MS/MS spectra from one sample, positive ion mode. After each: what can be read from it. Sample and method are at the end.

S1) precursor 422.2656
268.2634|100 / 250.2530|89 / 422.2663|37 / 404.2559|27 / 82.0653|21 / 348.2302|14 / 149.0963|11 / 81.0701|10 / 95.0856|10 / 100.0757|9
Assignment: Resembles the [M+H]+ spectrum of LPE O-18:2 (m/z 464.3136); the precursor differs by -C3H6. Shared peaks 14, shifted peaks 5. So [M+H]+ of C20H40NO6P. The link is tentative. Elutes at 4.9 min.
Annotated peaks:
- m/z 81.0701 C6H9+
- m/z 82.0653 C5H8N+
- m/z 95.0856 C7H11+
- m/z 250.2530 C17H32N+ loss of C3H9O6P
- m/z 268.2634 C17H34NO+ loss of C3H7O5P
- m/z 348.2302 C17H35NO4P+ loss of C3H6O2
- m/z 422.2663 precursor

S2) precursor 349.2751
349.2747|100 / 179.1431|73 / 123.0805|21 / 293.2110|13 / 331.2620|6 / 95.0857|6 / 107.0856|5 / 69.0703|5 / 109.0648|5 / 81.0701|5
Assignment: Composition C22H37O3+; not identified further. (p = 1.00). Elutes at 5.8 min.
Annotated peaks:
- m/z 69.0703 C5H9+
- m/z 81.0701 C6H9+
- m/z 95.0857 C7H11+
- m/z 107.0856 C8H11+
- m/z 109.0648 C7H9O+
- m/z 123.0805 C8H11O+
- m/z 179.1431 C12H19O+ loss of C10H18O2
- m/z 293.2110 C18H29O3+ loss of C4H8
- m/z 331.2620 C22H35O2+ loss of H2O
- m/z 349.2747 precursor

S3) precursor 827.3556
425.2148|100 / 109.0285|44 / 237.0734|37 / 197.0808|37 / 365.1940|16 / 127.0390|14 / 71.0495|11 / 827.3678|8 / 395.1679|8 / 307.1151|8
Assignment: Unassigned. Elutes at 5.5 min.

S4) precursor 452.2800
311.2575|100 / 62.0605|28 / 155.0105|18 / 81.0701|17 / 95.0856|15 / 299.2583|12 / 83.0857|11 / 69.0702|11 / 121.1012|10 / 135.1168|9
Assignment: [M+H]+ of C21H42NO7P. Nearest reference: LPE 16:1; the fit is partial. Elutes at 4.9 min.
Annotated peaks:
- m/z 81.0701 C6H9+
- m/z 83.0857 C6H11+
- m/z 95.0856 C7H11+
- m/z 155.0105 C3H8O5P+
- m/z 311.2575 C19H35O3+ loss of C2H8NO4P

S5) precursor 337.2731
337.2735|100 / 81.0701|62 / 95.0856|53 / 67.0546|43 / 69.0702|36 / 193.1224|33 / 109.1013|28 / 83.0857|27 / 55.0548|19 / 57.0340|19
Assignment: Composition C21H37O3+; not identified further. (p = 1.00). Elutes at 5.5 min.
Annotated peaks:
- m/z 55.0548 C4H7+
- m/z 57.0340 C3H5O+
- m/z 67.0546 C5H7+
- m/z 69.0702 C5H9+
- m/z 81.0701 C6H9+
- m/z 83.0857 C6H11+
- m/z 95.0856 C7H11+
- m/z 109.1013 C8H13+
- m/z 193.1224 C12H17O2+ loss of C9H20O
- m/z 337.2735 precursor

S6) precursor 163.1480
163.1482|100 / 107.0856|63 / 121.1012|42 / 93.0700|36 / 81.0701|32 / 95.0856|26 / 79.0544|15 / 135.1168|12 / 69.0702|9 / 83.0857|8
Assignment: Composition C12H19+; not identified further. Possibly formed in the source. (p = 1.00). Elutes at 5.4 min.
Annotated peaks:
- m/z 69.0702 C5H9+ loss of C7H10
- m/z 79.0544 C6H7+ loss of C6H12
- m/z 81.0701 C6H9+ loss of C6H10
- m/z 83.0857 C6H11+ loss of C6H8
- m/z 93.0700 C7H9+ loss of C5H10
- m/z 95.0856 C7H11+ loss of C5H8
- m/z 107.0856 C8H11+ loss of C4H8
- m/z 163.1482 precursor

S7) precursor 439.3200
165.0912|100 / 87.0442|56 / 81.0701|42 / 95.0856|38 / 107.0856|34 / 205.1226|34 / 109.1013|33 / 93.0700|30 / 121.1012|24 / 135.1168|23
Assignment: Composition C29H43O3+; not identified further. Likely class: Prenol lipids. (p = 1.00). Elutes at 5.7 min.
Structure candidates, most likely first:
- CC(C)=CCCC(C)=CCCC(C)=CCCC(C)(O)CCC12OC1(C)C(=O)C(C)=C(C)C2=O as [M+H-H2O]+, p=0.18
- CC(C)=CCCC(C)=CCCC(C)=CCCC(C)(O)CCC1=C(C)C(=O)C2(C)OC2(C)C1=O as [M+H-H2O]+, p=0.07
- CC(C)=CCCC(C)=CCCC(C)=CCCC1(C)CCc2c(C=O)c(O)c(C)c(C)c2O1 as [M+H]+, p=0.07
- something else, p=0.68
Annotated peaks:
- m/z 81.0701 C6H9+
- m/z 87.0442 C4H7O2+
- m/z 93.0700 C7H9+
- m/z 95.0856 C7H11+
- m/z 107.0856 C8H11+
- m/z 109.1013 C8H13+
- m/z 165.0912 C10H13O2+
- m/z 205.1226 C13H17O2+

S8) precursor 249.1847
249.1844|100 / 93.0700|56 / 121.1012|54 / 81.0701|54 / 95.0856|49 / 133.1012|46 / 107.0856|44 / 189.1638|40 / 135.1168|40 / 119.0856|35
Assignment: Level 3: related to FA 20:4, with -C4H8 (-56.0626 Da). (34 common, 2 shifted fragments) So [M+H]+ of C16H24O2. Reads as C4H8 fewer (shorter chain). The formula is firmer than the structure. Elutes at 5.3 min.
Annotated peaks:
- m/z 81.0701 C6H9+ loss of C10H16O2
- m/z 93.0700 C7H9+ loss of C9H16O2
- m/z 95.0856 C7H11+ loss of C9H14O2
- m/z 107.0856 C8H11+ loss of C8H14O2
- m/z 119.0856 C9H11+ loss of C7H14O2
- m/z 189.1638 C14H21+ loss of C2H4O2
- m/z 249.1844 precursor

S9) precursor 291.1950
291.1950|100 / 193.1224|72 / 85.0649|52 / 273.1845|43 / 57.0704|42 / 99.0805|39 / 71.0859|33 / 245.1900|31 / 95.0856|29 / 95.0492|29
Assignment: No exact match. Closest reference: FA 18:4 ([M+H]+ 277.2162), shifted by +13.9793 (+O -H2). (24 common, 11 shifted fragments) So [M+H]+ of C18H26O3. The formula is firmer than the structure. Elutes at 4.9 min.
Annotated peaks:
- m/z 57.0704 C4H9+
- m/z 71.0859 C5H11+
- m/z 85.0649 C5H9O+
- m/z 95.0492 C6H7O+ loss of C12H20O2
- m/z 95.0856 C7H11+ loss of C11H16O3
- m/z 99.0805 C6H11O+ loss of C12H16O2
- m/z 193.1224 C12H17O2+ loss of C6H10O
- m/z 273.1845 C18H25O2+ loss of H2O
- m/z 291.1950 precursor

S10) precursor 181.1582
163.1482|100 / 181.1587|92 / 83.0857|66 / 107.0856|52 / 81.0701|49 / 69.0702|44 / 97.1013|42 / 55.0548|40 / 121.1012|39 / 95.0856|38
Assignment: Composition C12H21O+; not identified further. (p = 1.00). Elutes at 5.4 min.
Annotated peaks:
- m/z 55.0548 C4H7+ loss of C8H14O
- m/z 69.0702 C5H9+ loss of C7H12O
- m/z 81.0701 C6H9+ loss of C6H12O
- m/z 83.0857 C6H11+ loss of C6H10O
- m/z 95.0856 C7H11+ loss of C5H10O
- m/z 97.1013 C7H13+ loss of C5H8O
- m/z 107.0856 C8H11+ loss of C4H10O
- m/z 163.1482 C12H19+ loss of H2O
- m/z 181.1587 precursor

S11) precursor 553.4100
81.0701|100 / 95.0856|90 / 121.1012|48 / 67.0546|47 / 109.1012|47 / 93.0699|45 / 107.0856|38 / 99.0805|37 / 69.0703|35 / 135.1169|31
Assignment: Composition C32H57O7+; not identified further. This ion alone may not settle the call. (p = 0.90). Elutes at 5.2 min.
Annotated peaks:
- m/z 67.0546 C5H7+
- m/z 69.0703 C5H9+
- m/z 81.0701 C6H9+
- m/z 93.0699 C7H9+
- m/z 95.0856 C7H11+
- m/z 99.0805 C6H11O+
- m/z 107.0856 C8H11+
- m/z 109.1012 C8H13+

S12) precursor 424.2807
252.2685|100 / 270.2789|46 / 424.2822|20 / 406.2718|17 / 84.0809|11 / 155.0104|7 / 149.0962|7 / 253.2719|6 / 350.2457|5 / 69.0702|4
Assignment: Level 3: related to LPE O-16:1, with -CH2 (-14.0157 Da). 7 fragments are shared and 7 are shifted. So [M+H]+ of C20H42NO6P. Most simply one CH2 fewer (demethylated form or lower homolog), position undetermined. The link is tentative. Elutes at 5.0 min.
Annotated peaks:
- m/z 69.0702 C5H9+
- m/z 84.0809 C5H10N+
- m/z 155.0104 C3H8O5P+
- m/z 252.2685 C17H34N+ loss of C3H9O6P
- m/z 270.2789 C17H36NO+ loss of C3H7O5P
- m/z 350.2457 C17H37NO4P+ loss of C3H6O2
- m/z 406.2718 C20H41NO5P+ loss of H2O
- m/z 424.2822 precursor

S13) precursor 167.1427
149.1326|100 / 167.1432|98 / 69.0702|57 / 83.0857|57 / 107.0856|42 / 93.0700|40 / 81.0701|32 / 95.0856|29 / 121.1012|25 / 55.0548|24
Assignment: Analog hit: 12-Hydroxy lauric acid | O=C(O)CCCCCCCCCCCO | [M+H-2H2O]+ | delta -14.0157 | -CH2. 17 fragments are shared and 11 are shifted. That gives C11H19O+. Elutes at 5.4 min.
Annotated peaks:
- m/z 55.0548 C4H7+ loss of C7H12O
- m/z 69.0702 C5H9+ loss of C6H10O
- m/z 81.0701 C6H9+ loss of C5H10O
- m/z 83.0857 C6H11+ loss of C5H8O
- m/z 93.0700 C7H9+ loss of C4H10O
- m/z 95.0856 C7H11+ loss of C4H8O
- m/z 107.0856 C8H11+ loss of C3H8O
- m/z 149.1326 C11H17+ loss of H2O
- m/z 167.1432 precursor

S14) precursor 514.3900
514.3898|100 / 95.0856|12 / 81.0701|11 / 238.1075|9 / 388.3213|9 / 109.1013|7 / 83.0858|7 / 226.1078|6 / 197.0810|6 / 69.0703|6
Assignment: Precursor ion composition C32H52NO4+; no structure assigned. Elutes at 5.7 min.
Annotated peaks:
- m/z 69.0703 C5H9+
- m/z 81.0701 C6H9+
- m/z 83.0858 C6H11+
- m/z 95.0856 C7H11+
- m/z 109.1013 C8H13+
- m/z 197.0810 C10H13O4+
- m/z 226.1078 C11H16NO4+
- m/z 238.1075 C12H16NO4+
- m/z 388.3213 C25H42NO2+ loss of C7H10O2
- m/z 514.3898 precursor

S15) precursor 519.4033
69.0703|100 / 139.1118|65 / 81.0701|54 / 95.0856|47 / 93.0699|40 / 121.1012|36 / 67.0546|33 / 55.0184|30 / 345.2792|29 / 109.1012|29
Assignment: Tentative composition C32H55O5+. (p = 0.74). Elutes at 5.5 min.
Annotated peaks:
- m/z 55.0184 C3H3O+
- m/z 67.0546 C5H7+
- m/z 69.0703 C5H9+
- m/z 81.0701 C6H9+
- m/z 93.0699 C7H9+
- m/z 95.0856 C7H11+
- m/z 109.1012 C8H13+
- m/z 139.1118 C9H15O+
- m/z 345.2792 C23H37O2+ loss of C9H18O3

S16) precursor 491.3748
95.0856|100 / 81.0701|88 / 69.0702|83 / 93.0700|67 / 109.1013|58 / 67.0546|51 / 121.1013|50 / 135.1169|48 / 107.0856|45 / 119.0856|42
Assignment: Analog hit: Panaxatriol | CC1(C)CCCC(C)(C2CCC3(C)C2C(O)CC2C4(C)CCC(O)C(C)(C)C4C(O)CC23C)O1 | [M+H-H2O]+ | delta +31.9898 | +O2. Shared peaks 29, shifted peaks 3. That gives C30H51O5+. Most simply two more oxygens, position undetermined. The scaffold is a hypothesis. Elutes at 5.4 min.
Annotated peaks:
- m/z 67.0546 C5H7+
- m/z 69.0702 C5H9+
- m/z 81.0701 C6H9+
- m/z 93.0700 C7H9+
- m/z 95.0856 C7H11+
- m/z 107.0856 C8H11+
- m/z 109.1013 C8H13+
- m/z 119.0856 C9H11+

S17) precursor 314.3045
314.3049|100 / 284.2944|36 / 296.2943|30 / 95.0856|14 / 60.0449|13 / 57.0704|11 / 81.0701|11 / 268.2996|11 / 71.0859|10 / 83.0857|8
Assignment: Composition C19H40NO2+; not identified further. (p = 1.00). Elutes at 5.3 min.
Annotated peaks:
- m/z 57.0704 C4H9+
- m/z 60.0449 C2H6NO+
- m/z 71.0859 C5H11+
- m/z 81.0701 C6H9+
- m/z 83.0857 C6H11+
- m/z 95.0856 C7H11+
- m/z 268.2996 C18H38N+ loss of CH2O2
- m/z 284.2944 C18H38NO+ loss of CH2O
- m/z 296.2943 C19H38NO+ loss of H2O
- m/z 314.3049 precursor

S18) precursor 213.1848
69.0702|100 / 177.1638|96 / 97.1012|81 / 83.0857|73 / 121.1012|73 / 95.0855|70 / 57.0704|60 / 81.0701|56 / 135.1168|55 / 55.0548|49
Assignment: Composition C13H25O2+; not identified further. (p = 1.00). Elutes at 5.4 min.
Structure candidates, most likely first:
- 13-Hydroxytridecanoic acid, O=C(O)CCCCCCCCCCCCO as [M+H-H2O]+, p=0.04
- delta-Tridecalactone, CCCCCCCCC1CCCC(=O)O1 as [M+H]+, p=0.04
- 8-hydroxytridecanoic acid, CCCCCC(O)CCCCCCC(=O)O as [M+H-H2O]+, p=0.03
- something else, p=0.89
Annotated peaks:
- m/z 55.0548 C4H7+ loss of C9H18O2
- m/z 57.0704 C4H9+ loss of C9H16O2
- m/z 69.0702 C5H9+ loss of C8H16O2
- m/z 81.0701 C6H9+ loss of C7H16O2
- m/z 83.0857 C6H11+ loss of C7H14O2
- m/z 95.0855 C7H11+ loss of C6H14O2
- m/z 97.1012 C7H13+ loss of C6H12O2
- m/z 177.1638 C13H21+ loss of 2 H2O

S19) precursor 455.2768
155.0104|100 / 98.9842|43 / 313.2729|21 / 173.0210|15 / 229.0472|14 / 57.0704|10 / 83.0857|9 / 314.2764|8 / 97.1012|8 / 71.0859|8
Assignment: C21H44O8P+; most likely C21H43O8P as [M+H]+. No structure assigned. (p = 0.96). Elutes at 5.0 min.
Annotated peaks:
- m/z 57.0704 C4H9+
- m/z 71.0859 C5H11+
- m/z 83.0857 C6H11+
- m/z 97.1012 C7H13+
- m/z 98.9842 H4O4P+
- m/z 155.0104 C3H8O5P+
- m/z 173.0210 C3H10O6P+
- m/z 229.0472 C6H14O7P+
- m/z 313.2729 C19H37O3+ loss of C2H7O5P

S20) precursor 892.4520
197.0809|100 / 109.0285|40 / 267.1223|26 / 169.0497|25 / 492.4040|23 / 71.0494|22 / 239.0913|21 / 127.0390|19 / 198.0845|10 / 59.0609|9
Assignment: Composition C42H70NO19+; not identified further. Likely class: Organooxygen compounds. (p = 0.98). Elutes at 5.6 min.
Annotated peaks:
- m/z 71.0494 C4H7O+
- m/z 109.0285 C6H5O2+
- m/z 127.0390 C6H7O3+
- m/z 169.0497 C8H9O4+
- m/z 197.0809 C10H13O4+
- m/z 239.0913 C12H15O5+
- m/z 267.1223 C14H19O5+
- m/z 492.4040 C30H54NO4+

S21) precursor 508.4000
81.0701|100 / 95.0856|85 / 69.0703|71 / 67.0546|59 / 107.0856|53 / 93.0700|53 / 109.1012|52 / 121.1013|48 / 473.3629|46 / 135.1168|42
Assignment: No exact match. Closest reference: alisol A 24-acetate, CC(=O)OC(C(O)CC(C)C1=C2CC(O)C3C4(C)CCC(=O)C(C)(C)C4CCC3(C)C2(C)CC1)C(C)(C)O ([M+NH4]+ 550.4102), shifted by -42.0106 (-C2H2O). (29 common, 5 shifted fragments) Likely C30H50O5, observed as [M+NH4]+. The scaffold is a hypothesis. Elutes at 5.6 min.
Annotated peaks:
- m/z 67.0546 C5H7+
- m/z 69.0703 C5H9+
- m/z 81.0701 C6H9+
- m/z 93.0700 C7H9+
- m/z 95.0856 C7H11+
- m/z 107.0856 C8H11+
- m/z 109.1012 C8H13+
- m/z 473.3629 C30H49O4+ loss of H2O + NH3

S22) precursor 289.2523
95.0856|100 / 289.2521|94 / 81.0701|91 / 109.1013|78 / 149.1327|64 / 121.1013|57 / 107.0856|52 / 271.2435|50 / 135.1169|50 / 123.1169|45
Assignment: Composition C20H33O+; not identified further. (p = 1.00). Elutes at 5.3 min.
Annotated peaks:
- m/z 81.0701 C6H9+
- m/z 95.0856 C7H11+ loss of C13H22O
- m/z 107.0856 C8H11+ loss of C12H22O
- m/z 109.1013 C8H13+ loss of C12H20O
- m/z 123.1169 C9H15+ loss of C11H18O
- m/z 149.1327 C11H17+ loss of C9H16O
- m/z 271.2435 C20H31+ loss of H2O
- m/z 289.2521 precursor

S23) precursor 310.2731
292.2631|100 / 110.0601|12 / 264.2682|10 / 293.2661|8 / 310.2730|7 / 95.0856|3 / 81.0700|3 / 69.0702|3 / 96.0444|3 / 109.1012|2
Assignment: Composition C19H36NO2+; not identified further. (p = 1.00). Elutes at 5.4 min.
Annotated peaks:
- m/z 110.0601 C6H8NO+
- m/z 264.2682 C18H34N+ loss of CH2O2
- m/z 292.2631 C19H34NO+ loss of H2O
- m/z 310.2730 precursor

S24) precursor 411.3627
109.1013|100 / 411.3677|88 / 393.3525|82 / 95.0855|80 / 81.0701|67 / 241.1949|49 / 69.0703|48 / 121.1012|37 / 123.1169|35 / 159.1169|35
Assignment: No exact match. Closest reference: 7alpha-Hydroxycholesterol, CC(C)CCCC(C)C1CCC2C3C(O)C=C4CC(O)CCC4(C)C3CCC12C ([M+H-H2O]+ 385.3465), shifted by +26.0157 (+C2H2). 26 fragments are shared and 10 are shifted. That gives C29H47O+. Probably C2H2 more (two carbons and a double bond); the site is not known. The scaffold is a hypothesis. Elutes at 5.9 min.
Annotated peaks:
- m/z 69.0703 C5H9+
- m/z 81.0701 C6H9+
- m/z 95.0855 C7H11+
- m/z 109.1013 C8H13+
- m/z 123.1169 C9H15+
- m/z 159.1169 C12H15+
- m/z 241.1949 C18H25+ loss of C11H22O
- m/z 393.3525 C29H45+ loss of H2O

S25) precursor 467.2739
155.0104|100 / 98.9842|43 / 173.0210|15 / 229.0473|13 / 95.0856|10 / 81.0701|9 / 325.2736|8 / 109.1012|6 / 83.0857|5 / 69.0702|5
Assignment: C22H44O8P+; most likely C22H43O8P as [M+H]+. No structure assigned. (p = 0.91). Elutes at 5.0 min.
Annotated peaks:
- m/z 69.0702 C5H9+
- m/z 81.0701 C6H9+
- m/z 83.0857 C6H11+
- m/z 95.0856 C7H11+
- m/z 98.9842 H4O4P+
- m/z 109.1012 C8H13+
- m/z 155.0104 C3H8O5P+
- m/z 173.0210 C3H10O6P+
- m/z 229.0473 C6H14O7P+
- m/z 325.2736 C20H37O3+ loss of C2H7O5P

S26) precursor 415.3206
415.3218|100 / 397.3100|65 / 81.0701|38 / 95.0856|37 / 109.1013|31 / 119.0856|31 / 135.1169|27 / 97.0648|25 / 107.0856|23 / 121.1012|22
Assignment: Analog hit: cholestan-6-oxo-3,5-diol (LMST01010126) | CC(C)CCCC(C)C1CCC2C3CC(=O)C4(O)CC(O)CCC4(C)C3CCC12C | [M+H-H2O]+ | delta +13.9793 | +O -H2. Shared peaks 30, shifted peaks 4. That gives C27H43O3+. Most simply CH2 oxidized to a carbonyl, position undetermined. The formula is firmer than the structure. Elutes at 5.2 min.
Annotated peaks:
- m/z 81.0701 C6H9+
- m/z 95.0856 C7H11+
- m/z 97.0648 C6H9O+
- m/z 107.0856 C8H11+
- m/z 109.1013 C8H13+
- m/z 119.0856 C9H11+
- m/z 397.3100 C27H41O2+ loss of H2O
- m/z 415.3218 precursor

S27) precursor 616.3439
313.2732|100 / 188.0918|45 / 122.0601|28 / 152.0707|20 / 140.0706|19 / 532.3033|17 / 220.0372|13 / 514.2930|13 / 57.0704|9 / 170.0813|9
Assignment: C27H55NO12P+; most likely C27H54NO12P as [M+H]+. No structure assigned. Likely class: Glycerophospholipids. (p = 0.95). Elutes at 5.0 min.
Structure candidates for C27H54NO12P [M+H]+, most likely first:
- CCCCCCCCCCCCCCCC(=O)OCC(O)COP(=O)(O)OCCNCC1(O)OCC(O)C(O)C1O, p=0.24
- CCCCCCCCCCCCCCCC(=O)OC(CO)COP(=O)(O)OCCNCC1(O)OCC(O)C(O)C1O, p=0.09
- something else, p=0.67
Annotated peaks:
- m/z 57.0704 C4H9+
- m/z 122.0601 C7H8NO+
- m/z 140.0706 C7H10NO2+
- m/z 152.0707 C8H10NO2+
- m/z 170.0813 C8H12NO3+
- m/z 188.0918 C8H14NO4+
- m/z 220.0372 C7H11NO5P+
- m/z 313.2732 C19H37O3+
- m/z 514.2930 C26H45NO7P+ loss of CH10O5
- m/z 532.3033 C26H47NO8P+ loss of CH8O4

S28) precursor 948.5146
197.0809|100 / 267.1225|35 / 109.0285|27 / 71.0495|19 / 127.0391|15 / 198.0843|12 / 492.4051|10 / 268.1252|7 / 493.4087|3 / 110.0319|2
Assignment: Unassigned. Elutes at 5.8 min.

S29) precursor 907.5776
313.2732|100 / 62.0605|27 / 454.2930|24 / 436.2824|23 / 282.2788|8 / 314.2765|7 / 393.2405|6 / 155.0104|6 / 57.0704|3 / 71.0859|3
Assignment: Composition C42H89N2O14P2+; not identified further. (p = 0.99). Elutes at 5.1 min.
Annotated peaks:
- m/z 62.0605 C2H8NO+
- m/z 155.0104 C3H8O5P+
- m/z 282.2788 C18H36NO+
- m/z 313.2732 C19H37O3+

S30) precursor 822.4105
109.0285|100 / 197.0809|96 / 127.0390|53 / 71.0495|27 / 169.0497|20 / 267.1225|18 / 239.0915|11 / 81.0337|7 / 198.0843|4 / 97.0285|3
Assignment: C38H64NO18+; most likely C38H60O18 as [M+NH4]+. No structure assigned. (p = 0.97). Elutes at 5.5 min.
Annotated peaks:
- m/z 71.0495 C4H7O+
- m/z 81.0337 C5H5O+
- m/z 109.0285 C6H5O2+
- m/z 127.0390 C6H7O3+
- m/z 169.0497 C8H9O4+
- m/z 197.0809 C10H13O4+
- m/z 239.0915 C12H15O5+
- m/z 267.1225 C14H19O5+

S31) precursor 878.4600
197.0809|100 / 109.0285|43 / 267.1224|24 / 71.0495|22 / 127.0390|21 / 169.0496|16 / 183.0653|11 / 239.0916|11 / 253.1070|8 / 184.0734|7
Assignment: Unassigned. Elutes at 5.7 min.

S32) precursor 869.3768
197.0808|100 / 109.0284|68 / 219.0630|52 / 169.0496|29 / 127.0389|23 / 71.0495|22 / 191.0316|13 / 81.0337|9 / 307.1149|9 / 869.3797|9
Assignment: No annotation. Elutes at 5.6 min.

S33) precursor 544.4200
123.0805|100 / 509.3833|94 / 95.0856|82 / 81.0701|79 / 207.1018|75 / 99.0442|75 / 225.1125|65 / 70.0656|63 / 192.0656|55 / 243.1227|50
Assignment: Composition C30H58NO7+; not identified further. (p = 0.99). Elutes at 6.0 min.
Annotated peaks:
- m/z 81.0701 C6H9+
- m/z 95.0856 C7H11+
- m/z 99.0442 C5H7O2+
- m/z 123.0805 C8H11O+
- m/z 192.0656 C10H10NO3+
- m/z 207.1018 C12H15O3+
- m/z 225.1125 C12H17O4+
- m/z 243.1227 C12H19O5+
- m/z 509.3833 C30H53O6+ loss of H2O + NH3

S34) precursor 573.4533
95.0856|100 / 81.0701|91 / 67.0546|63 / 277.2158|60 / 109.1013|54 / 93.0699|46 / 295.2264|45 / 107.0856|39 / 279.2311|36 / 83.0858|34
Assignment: Tentative composition C36H61O5+. (p = 0.55). Elutes at 5.8 min.
Annotated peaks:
- m/z 67.0546 C5H7+
- m/z 81.0701 C6H9+
- m/z 83.0858 C6H11+
- m/z 93.0699 C7H9+
- m/z 95.0856 C7H11+
- m/z 107.0856 C8H11+
- m/z 109.1013 C8H13+
- m/z 277.2158 C18H29O2+
- m/z 279.2311 C18H31O2+
- m/z 295.2264 C18H31O3+

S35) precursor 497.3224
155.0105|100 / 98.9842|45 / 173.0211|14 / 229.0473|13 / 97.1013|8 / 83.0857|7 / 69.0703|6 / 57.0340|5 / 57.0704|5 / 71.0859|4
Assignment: [M+H]+ of LPG O-18:1, C24H49O8P. (p = 0.95). Elutes at 5.5 min.
Annotated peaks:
- m/z 57.0340 C3H5O+
- m/z 57.0704 C4H9+
- m/z 69.0703 C5H9+
- m/z 83.0857 C6H11+
- m/z 97.1013 C7H13+
- m/z 98.9842 H4O4P+
- m/z 155.0105 C3H8O5P+
- m/z 173.0211 C3H10O6P+
- m/z 229.0473 C6H14O7P+

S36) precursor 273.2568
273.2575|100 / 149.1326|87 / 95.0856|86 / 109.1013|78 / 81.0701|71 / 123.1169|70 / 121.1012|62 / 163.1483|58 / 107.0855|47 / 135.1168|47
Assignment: Composition C20H33+; not identified further. (p = 1.00). Elutes at 5.7 min.
Annotated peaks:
- m/z 81.0701 C6H9+ loss of C14H24
- m/z 95.0856 C7H11+ loss of C13H22
- m/z 107.0855 C8H11+ loss of C12H22
- m/z 109.1013 C8H13+ loss of C12H20
- m/z 123.1169 C9H15+ loss of C11H18
- m/z 149.1326 C11H17+ loss of C9H16
- m/z 163.1483 C12H19+ loss of C8H14
- m/z 273.2575 precursor

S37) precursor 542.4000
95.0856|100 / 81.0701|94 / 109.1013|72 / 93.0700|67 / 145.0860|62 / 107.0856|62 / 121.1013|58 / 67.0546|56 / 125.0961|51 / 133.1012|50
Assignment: C30H56NO7+; most likely C30H52O7 as [M+NH4]+. No structure assigned. (p = 0.96). Elutes at 5.3 min.
Annotated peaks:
- m/z 67.0546 C5H7+
- m/z 81.0701 C6H9+
- m/z 93.0700 C7H9+
- m/z 95.0856 C7H11+
- m/z 107.0856 C8H11+
- m/z 109.1013 C8H13+
- m/z 125.0961 C8H13O+
- m/z 145.0860 C7H13O3+

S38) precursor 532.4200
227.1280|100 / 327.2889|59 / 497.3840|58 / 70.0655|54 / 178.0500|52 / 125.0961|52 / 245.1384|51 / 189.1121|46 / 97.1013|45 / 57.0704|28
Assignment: Composition C29H58NO7+; not identified further. (p = 0.99). Elutes at 5.9 min.
Annotated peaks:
- m/z 57.0704 C4H9+
- m/z 97.1013 C7H13+
- m/z 125.0961 C8H13O+
- m/z 178.0500 C9H8NO3+
- m/z 189.1121 C9H17O4+
- m/z 227.1280 C12H19O4+
- m/z 245.1384 C12H21O5+
- m/z 327.2889 C20H39O3+
- m/z 497.3840 C29H53O6+ loss of H2O + NH3

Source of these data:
Organism: Homo sapiens
MS platform: Q Exactive
Study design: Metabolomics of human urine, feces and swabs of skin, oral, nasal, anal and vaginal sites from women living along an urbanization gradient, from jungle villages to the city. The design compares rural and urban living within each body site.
Run details: extract: ethanol-water (9:1); material: feces; clinical group: healthy; method: C18 positive ESI, Q Exactive
Title: Amerindians UrbanizationGradient
Accession: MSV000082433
